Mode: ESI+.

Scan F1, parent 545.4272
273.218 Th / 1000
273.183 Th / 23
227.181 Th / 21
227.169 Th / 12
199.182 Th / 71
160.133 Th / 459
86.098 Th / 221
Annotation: Ion formula C28H57N4O6+; adduct and structure open. Likely class: Carboxylic acids and derivatives. Retention 909 s.
Assigned peaks: 273.218 = C14H29N2O3+; 199.182 = C11H23N2O+; 160.133 = C8H18NO2+; 86.098 = C5H12N+

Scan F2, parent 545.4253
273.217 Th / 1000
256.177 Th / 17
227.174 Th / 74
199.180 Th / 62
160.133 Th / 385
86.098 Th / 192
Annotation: Ion formula C28H57N4O6+; adduct and structure open. Likely class: Carboxylic acids and derivatives. Retention 910 s.
Assigned peaks: 273.217 = C14H29N2O3+; 227.174 = C12H23N2O2+; 199.180 = C11H23N2O+; 160.133 = C8H18NO2+

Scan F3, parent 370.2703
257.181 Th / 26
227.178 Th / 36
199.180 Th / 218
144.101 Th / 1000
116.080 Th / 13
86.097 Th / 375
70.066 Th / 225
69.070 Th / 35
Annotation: C19H36N3O4+; most likely C19H35N3O4 as [M+H]+. No structure assigned. Likely class: Carboxylic acids and derivatives. Retention 883 s.
Ranked candidates for C19H35N3O4 [M+H]+: CCOC(=O)C1CCCN1C(=O)C(NC(=O)C(N)C(C)CC)C(C)CC (in silico): 0.10; other: 0.90
Assigned peaks: 199.180 = C11H23N2O+; 144.101 = C7H14NO2+; 86.097 = C5H12N+

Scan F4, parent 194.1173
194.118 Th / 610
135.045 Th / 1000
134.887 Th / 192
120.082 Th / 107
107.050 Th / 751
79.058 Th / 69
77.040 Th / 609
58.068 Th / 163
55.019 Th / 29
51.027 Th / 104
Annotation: Ion formula C11H16NO2+; adduct and structure open. Retention 863 s.
Assigned peaks: 194.118 = C11H16NO2+ (precursor); 135.045 = C8H7O2+ (C3H9N lost); 120.082 = C8H10N+ (C3H6O2 lost); 107.050 = C7H7O+ (C4H9NO lost); 77.040 = C6H5+

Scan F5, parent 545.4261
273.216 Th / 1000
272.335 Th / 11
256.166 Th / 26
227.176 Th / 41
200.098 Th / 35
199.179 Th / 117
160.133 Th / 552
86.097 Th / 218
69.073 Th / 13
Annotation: Ion formula C28H57N4O6+; adduct and structure open. Retention 907 s.
Assigned peaks: 273.216 = C14H29N2O3+; 227.176 = C12H23N2O2+; 160.133 = C8H18NO2+; 86.097 = C5H12N+

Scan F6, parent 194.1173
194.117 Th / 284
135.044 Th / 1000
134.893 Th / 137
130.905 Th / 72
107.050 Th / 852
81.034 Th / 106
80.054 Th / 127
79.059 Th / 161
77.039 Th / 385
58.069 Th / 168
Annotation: Ion formula C11H16NO2+; adduct and structure open. Retention 950 s.
Assigned peaks: 194.117 = C11H16NO2+ (precursor); 135.044 = C8H7O2+ (C3H9N lost); 107.050 = C7H7O+ (C4H9NO lost); 81.034 = C5H5O+; 77.039 = C6H5+

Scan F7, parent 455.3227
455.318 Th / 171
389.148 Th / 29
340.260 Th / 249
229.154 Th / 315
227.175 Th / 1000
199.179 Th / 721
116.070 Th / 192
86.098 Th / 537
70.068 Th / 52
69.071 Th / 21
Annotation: C23H43N4O5+; most likely C23H42N4O5 as [M+H]+. No structure assigned. Likely class: Polypeptides. Retention 851 s.
Assigned peaks: 455.318 = C23H43N4O5+ (precursor); 340.260 = C18H34N3O3+; 229.154 = C11H21N2O3+; 227.175 = C12H23N2O2+; 199.179 = C11H23N2O+; 116.070 = C5H10NO2+

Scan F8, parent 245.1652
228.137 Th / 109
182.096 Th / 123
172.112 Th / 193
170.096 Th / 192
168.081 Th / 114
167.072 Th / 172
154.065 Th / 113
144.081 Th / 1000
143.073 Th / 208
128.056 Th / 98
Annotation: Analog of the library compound (O=C1CCCC2c3[nH]c4ccccc4c3CCN12); mass difference +4.0313, +H4. So [M+H]+ of C15H20N2O. Suggests four more hydrogens. The scaffold is a hypothesis. Retention 843 s.
Assigned peaks: 182.096 = C13H12N+ (C2H9NO lost); 172.112 = C12H14N+ (C3H7NO lost); 170.096 = C12H12N+ (C3H9NO lost); 168.081 = C12H10N+ (C3H11NO lost); 167.072 = C12H9N+•; 144.081 = C10H10N+; 143.073 = C10H9N+•

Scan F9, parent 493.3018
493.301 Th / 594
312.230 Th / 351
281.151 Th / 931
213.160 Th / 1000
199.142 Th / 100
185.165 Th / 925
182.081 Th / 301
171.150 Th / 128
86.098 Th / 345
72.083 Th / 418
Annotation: C25H41N4O6+; most likely C25H40N4O6 as [M+H]+. No structure assigned. Likely class: Polypeptides. Retention 951 s.
Ranked candidates for C25H40N4O6 [M+H]+: CC(C)CC(N)C(=O)NC(C(=O)NC(C(=O)NC(Cc1ccc(O)cc1)C(=O)O)C(C)C)C(C)C (in silico): 0.08; CCC(C)C(N)C(=O)NC(C(=O)NC(C(=O)NC(Cc1ccc(O)cc1)C(=O)O)C(C)C)C(C)C (in silico): 0.04; other: 0.88
Assigned peaks: 493.301 = C25H41N4O6+ (precursor); 312.230 = C16H30N3O3+; 281.151 = C14H21N2O4+; 213.160 = C11H21N2O2+; 185.165 = C10H21N2O+; 182.081 = C9H12NO3+; 171.150 = C9H19N2O+

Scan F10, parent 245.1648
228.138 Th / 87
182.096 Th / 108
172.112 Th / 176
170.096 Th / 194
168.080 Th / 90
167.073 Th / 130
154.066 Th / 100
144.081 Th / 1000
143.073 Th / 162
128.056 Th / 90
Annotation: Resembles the [M+H]+ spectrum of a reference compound (O=C1CCCC2c3[nH]c4ccccc4c3CCN12, m/z 241.1335); the precursor differs by +H4. That gives C15H20N2O ([M+H]+). Likely change: four more hydrogens. The formula is firmer than the structure. Retention 842 s.
Assigned peaks: 182.096 = C13H12N+ (C2H9NO lost); 172.112 = C12H14N+ (C3H7NO lost); 170.096 = C12H12N+ (C3H9NO lost); 168.080 = C12H10N+ (C3H11NO lost); 167.073 = C12H9N+•; 144.081 = C10H10N+; 143.073 = C10H9N+•

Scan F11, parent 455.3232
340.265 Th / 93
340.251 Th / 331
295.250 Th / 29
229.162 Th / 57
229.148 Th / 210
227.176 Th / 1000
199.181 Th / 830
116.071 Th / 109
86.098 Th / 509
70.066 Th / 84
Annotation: C23H43N4O5+; most likely C23H42N4O5 as [M+H]+. No structure assigned. Retention 852 s.
Assigned peaks: 227.176 = C12H23N2O2+; 199.181 = C11H23N2O+; 116.071 = C5H10NO2+; 70.066 = C4H8N+

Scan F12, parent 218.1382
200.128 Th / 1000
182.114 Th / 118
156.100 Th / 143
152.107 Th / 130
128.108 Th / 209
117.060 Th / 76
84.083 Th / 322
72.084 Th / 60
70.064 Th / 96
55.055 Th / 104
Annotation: Ion formula C10H20NO4+; adduct and structure open. Retention 922 s.
Assigned peaks: 200.128 = C10H18NO3+ (H2O lost); 152.107 = C9H14NO+ (CH6O3 lost); 128.108 = C7H14NO+ (C3H6O3 lost); 70.064 = C4H8N+; 55.055 = C4H7+

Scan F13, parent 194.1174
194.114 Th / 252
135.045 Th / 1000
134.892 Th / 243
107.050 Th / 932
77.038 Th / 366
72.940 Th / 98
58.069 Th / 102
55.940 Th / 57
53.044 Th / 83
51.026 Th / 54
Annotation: Ion formula C11H16NO2+; adduct and structure open. Retention 843 s.
Assigned peaks: 135.045 = C8H7O2+ (C3H9N lost); 107.050 = C7H7O+ (C4H9NO lost); 77.038 = C6H5+

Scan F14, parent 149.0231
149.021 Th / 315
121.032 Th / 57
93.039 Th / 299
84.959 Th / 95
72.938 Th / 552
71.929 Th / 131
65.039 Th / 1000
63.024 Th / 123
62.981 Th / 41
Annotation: Ion formula C8H5O3+; adduct and structure open. Retention 924 s.
Assigned peaks: 65.039 = C5H5+ (C3O3 lost); 63.024 = C5H3+ (C3H2O3 lost)

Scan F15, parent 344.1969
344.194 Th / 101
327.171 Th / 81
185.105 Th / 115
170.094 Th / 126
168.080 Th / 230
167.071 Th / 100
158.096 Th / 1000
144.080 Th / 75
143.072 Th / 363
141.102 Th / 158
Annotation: C19H26N3O3+; most likely C19H25N3O3 as [M+H]+. No structure assigned. Retention 866 s.
Ranked candidates for C19H25N3O3 [M+H]+: CC(C)CC(NC(=O)C1Cc2c([nH]c3ccccc23)C(C)N1)C(=O)O (in silico): 0.08; CCC(C)C(NC(=O)C1Cc2c([nH]c3ccccc23)C(C)N1)C(=O)O (in silico): 0.05; other: 0.87
Assigned peaks: 344.194 = C19H26N3O3+ (precursor); 327.171 = C19H23N2O3+ (NH3 lost); 168.080 = C12H10N+; 167.071 = C9H11O3+; 158.096 = C11H12N+; 144.080 = C10H10N+; 143.072 = C10H9N+•; 141.102 = C7H13N2O+

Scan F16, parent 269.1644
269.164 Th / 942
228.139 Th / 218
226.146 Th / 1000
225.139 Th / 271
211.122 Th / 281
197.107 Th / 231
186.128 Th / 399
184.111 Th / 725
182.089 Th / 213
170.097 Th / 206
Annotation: C17H21N2O+; most likely C17H20N2O as [M+H]+. No structure assigned. Retention 846 s.
Assigned peaks: 269.164 = C17H21N2O+ (precursor); 228.139 = C15H18NO+ (C2H3N lost); 226.146 = C15H18N2+•; 225.139 = C15H17N2+ (C2H4O lost); 197.107 = C13H13N2+ (C4H8O lost); 186.128 = C13H16N+ (C4H5NO lost); 184.111 = C13H14N+ (C4H7NO lost); 170.097 = C12H12N+ (C5H9NO lost)

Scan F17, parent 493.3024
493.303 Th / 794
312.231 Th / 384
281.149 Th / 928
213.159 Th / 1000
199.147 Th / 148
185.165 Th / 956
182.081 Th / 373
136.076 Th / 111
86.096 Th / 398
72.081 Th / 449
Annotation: C25H41N4O6+; most likely C25H40N4O6 as [M+H]+. No structure assigned. Likely class: Polypeptides. Retention 950 s.
Ranked candidates for C25H40N4O6 [M+H]+: CC(C)CC(N)C(=O)NC(C(=O)NC(C(=O)NC(Cc1ccc(O)cc1)C(=O)O)C(C)C)C(C)C (in silico): 0.08; CCC(C)C(N)C(=O)NC(C(=O)NC(C(=O)NC(Cc1ccc(O)cc1)C(=O)O)C(C)C)C(C)C (in silico): 0.04; other: 0.88
Assigned peaks: 493.303 = C25H41N4O6+ (precursor); 281.149 = C14H21N2O4+; 213.159 = C11H21N2O2+; 185.165 = C10H21N2O+; 182.081 = C9H12NO3+; 136.076 = C8H10NO+; 86.096 = C5H12N+; 72.081 = C4H10N+

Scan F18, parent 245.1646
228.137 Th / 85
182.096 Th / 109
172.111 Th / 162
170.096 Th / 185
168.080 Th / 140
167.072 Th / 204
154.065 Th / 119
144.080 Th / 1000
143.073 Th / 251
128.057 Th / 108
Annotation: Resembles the [M+H]+ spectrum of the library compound (O=C1CCCC2c3[nH]c4ccccc4c3CCN12, m/z 241.1335); the precursor differs by +H4. Formula C15H20N2O, [M+H]+. Likely change: four more hydrogens. The formula is firmer than the structure. Retention 846 s.
Assigned peaks: 182.096 = C13H12N+ (C2H9NO lost); 170.096 = C12H12N+ (C3H9NO lost); 167.072 = C12H9N+•; 144.080 = C10H10N+; 143.073 = C10H9N+•

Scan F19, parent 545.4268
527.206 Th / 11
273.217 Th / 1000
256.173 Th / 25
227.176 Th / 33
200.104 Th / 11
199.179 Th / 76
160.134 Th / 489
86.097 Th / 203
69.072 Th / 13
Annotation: Ion formula C28H57N4O6+; adduct and structure open. Likely class: Carboxylic acids and derivatives. Retention 908 s.
Assigned peaks: 273.217 = C14H29N2O3+; 160.134 = C8H18NO2+; 86.097 = C5H12N+

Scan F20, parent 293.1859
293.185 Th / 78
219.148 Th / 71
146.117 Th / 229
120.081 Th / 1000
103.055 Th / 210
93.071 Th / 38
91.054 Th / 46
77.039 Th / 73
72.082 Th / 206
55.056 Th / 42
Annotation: C16H25N2O3+; most likely C16H24N2O3 as [M+H]+. No structure assigned. Retention 867 s.
Ranked candidates for C16H24N2O3 [M+H]+: CCOC(=O)C(NC(=O)C(N)Cc1ccccc1)C(C)C (in silico): 0.14; other: 0.86
Assigned peaks: 293.185 = C16H25N2O3+ (precursor); 120.081 = C8H10N+; 103.055 = C8H7+; 91.054 = C7H7+; 77.039 = C6H5+

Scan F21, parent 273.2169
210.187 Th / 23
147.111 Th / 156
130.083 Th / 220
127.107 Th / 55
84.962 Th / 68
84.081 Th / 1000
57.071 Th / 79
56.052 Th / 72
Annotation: C14H28N2O3, seen as [M+H]+. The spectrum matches Lys-C8:0, CCCCCCCC(=O)NC(CCCCN)C(=O)O (MSI level 2). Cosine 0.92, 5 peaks. Retention 896 s.
Assigned peaks: 84.081 = C5H10N+; 57.071 = C4H9+

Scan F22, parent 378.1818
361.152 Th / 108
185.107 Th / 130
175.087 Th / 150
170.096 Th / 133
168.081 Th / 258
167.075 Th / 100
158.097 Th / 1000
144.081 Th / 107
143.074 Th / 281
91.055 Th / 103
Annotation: C22H24N3O3+; most likely C22H23N3O3 as [M+H]+. No structure assigned. Likely class: Carboxylic acids and derivatives. Retention 909 s.
Ranked candidates for C22H23N3O3 [M+H]+: CC1NC(C(=O)NC(Cc2ccccc2)C(=O)O)Cc2c1[nH]c1ccccc21 (in silico): 0.18; other: 0.82
Assigned peaks: 185.107 = C12H13N2+; 175.087 = C10H11N2O+; 170.096 = C12H12N+; 168.081 = C12H10N+; 158.097 = C11H12N+; 144.081 = C10H10N+; 143.074 = C10H9N+•; 91.055 = C7H7+

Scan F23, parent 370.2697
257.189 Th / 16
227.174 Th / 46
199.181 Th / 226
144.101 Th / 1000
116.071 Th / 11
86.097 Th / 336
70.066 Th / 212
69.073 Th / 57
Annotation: C19H36N3O4+; most likely C19H35N3O4 as [M+H]+. No structure assigned. Likely class: Carboxylic acids and derivatives. Retention 883 s.
Ranked candidates for C19H35N3O4 [M+H]+: CCOC(=O)C1CCCN1C(=O)C(NC(=O)C(N)C(C)CC)C(C)CC (in silico): 0.10; other: 0.90
Assigned peaks: 199.181 = C11H23N2O+; 144.101 = C7H14NO2+; 86.097 = C5H12N+

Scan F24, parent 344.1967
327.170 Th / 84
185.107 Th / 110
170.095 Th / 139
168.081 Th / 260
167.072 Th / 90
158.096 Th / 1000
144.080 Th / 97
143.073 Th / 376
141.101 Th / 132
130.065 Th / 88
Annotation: C19H26N3O3+; most likely C19H25N3O3 as [M+H]+. No structure assigned. Retention 865 s.
Ranked candidates for C19H25N3O3 [M+H]+: CC(C)CC(NC(=O)C1Cc2c([nH]c3ccccc23)C(C)N1)C(=O)O (in silico): 0.08; CCC(C)C(NC(=O)C1Cc2c([nH]c3ccccc23)C(C)N1)C(=O)O (in silico): 0.05; other: 0.87
Assigned peaks: 327.170 = C19H23N2O3+ (NH3 lost); 185.107 = C12H13N2+; 168.081 = C12H10N+; 158.096 = C11H12N+; 144.080 = C10H10N+; 143.073 = C10H9N+•; 141.101 = C7H13N2O+; 130.065 = C9H8N+

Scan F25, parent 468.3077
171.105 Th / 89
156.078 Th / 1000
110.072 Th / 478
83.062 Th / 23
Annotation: Ion formula C24H42N3O6+; adduct and structure open. Likely class: Carboxylic acids and derivatives. Retention 944 s.
Assigned peaks: 156.078 = C6H10N3O2+; 110.072 = C5H8N3+

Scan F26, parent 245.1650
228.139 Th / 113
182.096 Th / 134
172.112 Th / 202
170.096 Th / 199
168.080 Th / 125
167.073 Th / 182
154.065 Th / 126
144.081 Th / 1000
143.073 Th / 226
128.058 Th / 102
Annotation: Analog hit: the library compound | O=C1CCCC2c3[nH]c4ccccc4c3CCN12 | [M+H]+ | delta +4.0313 | +H4. Formula C15H20N2O, [M+H]+. Likely change: four more hydrogens. Treat the relationship as a lead only. Retention 845 s.
Assigned peaks: 182.096 = C13H12N+ (C2H9NO lost); 172.112 = C12H14N+ (C3H7NO lost); 170.096 = C12H12N+ (C3H9NO lost); 168.080 = C12H10N+ (C3H11NO lost); 167.073 = C12H9N+•; 144.081 = C10H10N+; 143.073 = C10H9N+•

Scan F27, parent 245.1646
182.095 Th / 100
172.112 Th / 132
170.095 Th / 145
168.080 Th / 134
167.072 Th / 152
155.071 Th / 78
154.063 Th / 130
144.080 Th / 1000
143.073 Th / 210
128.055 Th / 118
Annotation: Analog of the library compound (O=C1CCCC2c3[nH]c4ccccc4c3CCN12); mass difference +4.0313, +H4. Formula C15H20N2O, [M+H]+. Probably four more hydrogens; the site is not known. The scaffold is a hypothesis. Retention 847 s.
Assigned peaks: 172.112 = C12H14N+ (C3H7NO lost); 168.080 = C12H10N+ (C3H11NO lost); 167.072 = C12H9N+•; 144.080 = C10H10N+; 143.073 = C10H9N+•

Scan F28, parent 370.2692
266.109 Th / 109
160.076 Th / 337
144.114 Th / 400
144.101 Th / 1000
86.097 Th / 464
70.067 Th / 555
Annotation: C19H36N3O4+; most likely C19H35N3O4 as [M+H]+. No structure assigned. Retention 887 s.
Ranked candidates for C19H35N3O4 [M+H]+: CCOC(=O)C1CCCN1C(=O)C(NC(=O)C(N)C(C)CC)C(C)CC (in silico): 0.10; other: 0.90
Assigned peaks: 160.076 = C10H10NO+; 144.114 = C6H14N3O+; 144.101 = C7H14NO2+; 86.097 = C5H12N+

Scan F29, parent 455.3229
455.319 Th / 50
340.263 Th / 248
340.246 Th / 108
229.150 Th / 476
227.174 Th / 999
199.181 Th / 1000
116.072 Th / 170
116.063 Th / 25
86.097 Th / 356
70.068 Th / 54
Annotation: C23H43N4O5+; most likely C23H42N4O5 as [M+H]+. No structure assigned. Likely class: Polypeptides. Retention 855 s.
Assigned peaks: 455.319 = C23H43N4O5+ (precursor); 340.246 = C17H32N4O3+•; 199.181 = C11H23N2O+; 86.097 = C5H12N+

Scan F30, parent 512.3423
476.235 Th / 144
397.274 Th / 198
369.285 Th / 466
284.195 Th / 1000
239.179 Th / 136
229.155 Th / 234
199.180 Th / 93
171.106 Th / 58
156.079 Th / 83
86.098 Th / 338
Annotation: C25H46N5O6+; most likely C25H45N5O6 as [M+H]+. No structure assigned. Retention 865 s.
Ranked candidates for C25H45N5O6 [M+H]+: CCC(C)C(NC(=O)C(C)NC(=O)C(NC(=O)C(N)CC(C)C)C(C)C)C(=O)N1CCCC1C(=O)O (in silico): 0.07; CCC(C)C(N)C(=O)NC(C(=O)NC(C)C(=O)NC(C(=O)N1CCCC1C(=O)O)C(C)CC)C(C)C (in silico): 0.04; other: 0.89
Assigned peaks: 397.274 = C24H35N3O2+•; 369.285 = C19H37N4O3+; 284.195 = C9H26N5O5+; 239.179 = C18H23+; 229.155 = C11H21N2O3+; 199.180 = C11H23N2O+

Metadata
Source given for the study: vinegar
Acquired on: Agilent 5977B,  TripleTOF5600
This injection: material: commercial vinegar
Study: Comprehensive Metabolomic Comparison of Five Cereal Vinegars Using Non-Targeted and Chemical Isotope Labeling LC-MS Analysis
Tags: GC-MS, LC-MS
